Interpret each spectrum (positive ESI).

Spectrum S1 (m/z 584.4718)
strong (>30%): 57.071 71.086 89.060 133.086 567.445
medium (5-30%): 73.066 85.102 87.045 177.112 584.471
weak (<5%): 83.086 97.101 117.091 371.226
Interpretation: Likely formula C30H62O9 ([M+NH4]+, ion C30H66NO9+). Class: Organooxygen compounds. Confidence 0.97. RT = 42.9 min.
Candidates for C30H62O9 [M+NH4]+, with the chance of each: CCCCCCCCCCCCCCOCCOCCOCCOCCOCCOCCOCCOCCO (0.50) | other (0.50)
Peak assignments: m/z 584.471 C30H66NO9+ precursor | m/z 177.112 C8H17O4+ | m/z 133.086 C6H13O3+ | m/z 117.091 C6H13O2+ | m/z 89.060 C4H9O2+ | m/z 87.045 C4H7O2+ | m/z 85.102 C6H13+ | m/z 73.066 C4H9O+ | m/z 71.086 C5H11+ | m/z 57.071 C4H9+

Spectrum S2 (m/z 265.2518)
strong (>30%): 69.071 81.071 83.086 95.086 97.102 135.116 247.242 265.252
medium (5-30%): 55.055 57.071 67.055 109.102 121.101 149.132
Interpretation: The ion is C18H33O+. Class: Fatty Acyls. Confidence 1.00. RT = 44.9 min.
Peak assignments: m/z 265.252 C18H33O+ precursor | m/z 247.242 C18H31+ | m/z 149.132 C11H17+ | m/z 135.116 C10H15+ | m/z 121.101 C9H13+ | m/z 109.102 C8H13+ | m/z 97.102 C7H13+ | m/z 95.086 C7H11+ | m/z 83.086 C6H11+ | m/z 81.071 C6H9+ | m/z 69.071 C5H9+ | m/z 67.055 C5H7+ | m/z 57.071 C4H9+ | m/z 55.055 C4H7+

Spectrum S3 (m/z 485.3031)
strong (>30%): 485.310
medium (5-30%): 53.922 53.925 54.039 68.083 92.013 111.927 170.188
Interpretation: No annotation. RT = 48.0 min

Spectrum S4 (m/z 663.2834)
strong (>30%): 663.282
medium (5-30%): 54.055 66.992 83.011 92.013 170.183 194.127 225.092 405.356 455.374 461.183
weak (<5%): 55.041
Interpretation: Not annotated. RT = 49.1 min

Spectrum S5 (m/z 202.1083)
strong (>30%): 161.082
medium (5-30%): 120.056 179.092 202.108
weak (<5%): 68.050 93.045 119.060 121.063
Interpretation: The ion is C10H12N5+. Confidence 0.99. RT = 54.8 min.
Peak assignments: m/z 202.108 C10H12N5+ precursor | m/z 161.082 C8H9N4+ | m/z 120.056 C6H6N3+ | m/z 93.045 C5H5N2+

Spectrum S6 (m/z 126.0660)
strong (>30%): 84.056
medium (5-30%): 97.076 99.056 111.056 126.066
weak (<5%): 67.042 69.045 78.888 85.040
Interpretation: Likely formula C5H7N3O ([M+H]+, ion C5H8N3O+). Confidence 0.91. RT = 54.9 min.
Peak assignments: m/z 126.066 C5H8N3O+ precursor | m/z 99.056 C4H7N2O+ | m/z 85.040 C3H5N2O+ | m/z 84.056 C3H6N3+ | m/z 69.045 C3H5N2+

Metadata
MS platform: Q Exactive
Sample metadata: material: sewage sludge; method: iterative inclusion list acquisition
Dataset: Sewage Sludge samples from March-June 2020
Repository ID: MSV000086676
